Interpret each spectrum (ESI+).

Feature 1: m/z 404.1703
• 404.1701 → 100.0 = C21H26NO7+ precursor
• 284.1127 → 11.1 = C13H18NO6+
• 252.0865 → 10.8 = C12H14NO5+
• 121.0650 → 9.0 = C8H9O+
• 372.1440 → 5.3 = C20H22NO6+ (CH4O lost)
• 208.0968 → 2.9 = C11H14NO3+
• 374.1599 → 2.3 = C20H24NO6+ (CH2O lost)
• 240.1230 → 1.3 = C12H18NO4+
• 342.1697 → 1.2 = C20H24NO4+ (CH2O3 lost)
• 222.0762 → 0.7 = C11H12NO4+
Annotation: Ion formula C21H26NO7+; adduct and structure open. Retention 265 s.

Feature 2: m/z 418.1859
• 418.1858 → 100.0 = C22H28NO7+ precursor
• 266.1022 → 98.8 = C13H16NO5+
• 121.0650 → 11.7 = C8H9O+
• 222.1124 → 11.2 = C12H16NO3+
• 248.0916 → 7.0 = C13H14NO4+
• 386.1597 → 5.8 = C21H24NO6+ (CH4O lost)
• 280.1180 → 5.2 = C14H18NO5+
Annotation: Best ion formula, uncertain: C22H28NO7+. Retention 268 s.

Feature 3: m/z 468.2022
• 468.2017 → 100.0 = C26H30NO7+ precursor
• 348.1440 → 41.9 = C18H22NO6+
• 302.1386 → 39.7 = C17H20NO4+
• 121.0650 → 36.5 = C8H9O+
• 272.1282 → 9.4 = C16H18NO3+
• 330.1334 → 7.3 = C18H20NO5+
• 450.1909 → 6.6 = C26H28NO6+ (H2O lost)
• 182.0813 → 6.3 = C9H12NO3+
• 152.0706 → 5.3 = C8H10NO2+
• 392.1850 → 3.7 = C24H26NO4+ (C2H4O3 lost)
• 228.0865 → 3.4 = C10H14NO5+
• 271.1201 → 3.3
Annotation: Likely formula C26H29NO7 ([M+H]+, ion C26H30NO7+). Retention 272 s.

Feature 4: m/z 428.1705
• 428.1701 → 100.0 = C23H26NO7+ precursor
• 308.1129 → 22.5 = C15H18NO6+
• 121.0650 → 18.1 = C8H9O+
• 290.1023 → 16.8 = C15H16NO5+
• 87.0446 → 9.6 = C4H7O2+
• 222.0762 → 7.9 = C11H12NO4+
• 204.0655 → 6.7 = C11H10NO3+
• 178.0863 → 5.9 = C10H12NO2+
• 264.1233 → 5.1 = C14H18NO4+
• 262.1071 → 5.0 = C14H16NO4+
• 342.1331 → 5.0 = C19H20NO5+ (C4H6O2 lost)
• 276.0864 → 2.9 = C14H14NO5+
• 176.0709 → 2.5 = C10H10NO2+
Annotation: Best ion formula, uncertain: C23H26NO7+. Retention 277 s.

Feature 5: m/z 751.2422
• 751.2417 → 100.0 = C33H44NaO18+ precursor
• 519.1473 → 80.4 = C23H28NaO12+
• 589.1887 → 67.2 = C27H34NaO13+
• 557.1628 → 10.8 = C26H30NaO12+
• 487.1208 → 10.7 = C22H24NaO11+
• 571.1746 → 3.8
• 365.1199 → 3.7 = C16H22NaO8+
Annotation: Likely formula C33H44O18 ([M+Na]+, ion C33H44NaO18+). Class: Saccharolipids. Retention 279 s.
Ranked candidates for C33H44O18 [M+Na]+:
C=CC1C(OC2OC(CO)C(O)C(O)C2O)OC=C(C(=O)OC)C1CC(=O)OCC1OC(Oc2ccc(C=CCO)cc2OC)C(O)C(O)C1O 0.48
CC=C1C(OC2OC(CO)C(O)C(O)C2O)OC=C(C(=O)OC)C1CC(=O)Oc1ccc(CCOC2OC(COC(C)=O)C(O)C(O)C2O)cc1 0.03
not listed 0.49

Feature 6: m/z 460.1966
• 460.1966 → 100.0 = C24H30NO8+ precursor
• 308.1127 → 85.4 = C15H18NO6+
• 121.0650 → 14.8 = C8H9O+
• 222.0760 → 7.7 = C11H12NO4+
• 87.0446 → 5.5 = C4H7O2+
• 264.1231 → 5.1 = C14H18NO4+
• 290.1022 → 5.0 = C15H16NO5+
• 428.1706 → 5.0 = C23H26NO7+ (CH4O lost)
• 178.0863 → 4.8 = C10H12NO2+
• 322.1285 → 4.2 = C16H20NO6+
Annotation: Level 4: C24H30NO8+. Retention 280 s.

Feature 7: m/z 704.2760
• 225.0757 → 100.0 = C11H13O5+
• 165.0547 → 88.8 = C9H9O3+
• 151.0390 → 64.3 = C8H7O3+
• 193.0496 → 43.7 = C10H9O4+
• 211.0601 → 17.6 = C10H11O5+
• 387.1283 → 9.4
• 207.0652 → 9.3 = C11H11O4+
• 355.1024 → 8.4 = C16H19O9+
• 121.0650 → 8.2 = C8H9O+
• 123.0442 → 6.4
• 369.1180 → 6.1 = C17H21O9+
• 243.0861 → 5.7
• 95.0496 → 5.3
• 127.0391 → 4.9 = C6H7O3+
• 337.0917 → 4.5 = C16H17O8+
Annotation: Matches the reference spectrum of Nuezhenide. Formula C31H42O17, ion [M+NH4]+, structure C(O)C1OC(OC2OC=C(C(=O)OC)C(CC(=O)OCC3OC(OCCc4ccc(O)cc4)C(O)C(O)C3O)C2=CC)C(O)C(O)C1O. Isomers are not excluded. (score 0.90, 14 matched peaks). Retention 283 s.

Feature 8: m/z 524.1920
• 524.1915 → 100.0 = C28H30NO9+ precursor
• 386.1233 → 54.7 = C20H20NO7+
• 360.1440 → 33.0 = C19H22NO6+
• 222.0760 → 28.1 = C11H12NO4+
• 165.0546 → 16.9 = C9H9O3+
• 121.0650 → 10.9 = C8H9O+
• 123.0442 → 9.7 = C7H7O2+
• 147.0441 → 8.0 = C9H7O2+
• 178.0862 → 5.2 = C10H12NO2+
• 119.0493 → 4.6 = C8H7O+
• 342.1333 → 3.6 = C19H20NO5+
• 506.1805 → 2.7 = C28H28NO8+ (H2O lost)
• 368.1129 → 2.3 = C20H18NO6+
• 404.1327 → 2.3
Annotation: Ion formula C28H30NO9+; adduct and structure open. Retention 285 s.

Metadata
Species: Osmanthus fragrans
Acquired on: Orbitrap Fusion
Setting: botanical garden, adult live plants
Material: leaf
Study: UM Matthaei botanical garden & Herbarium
Tags: Plant peptides
Accession: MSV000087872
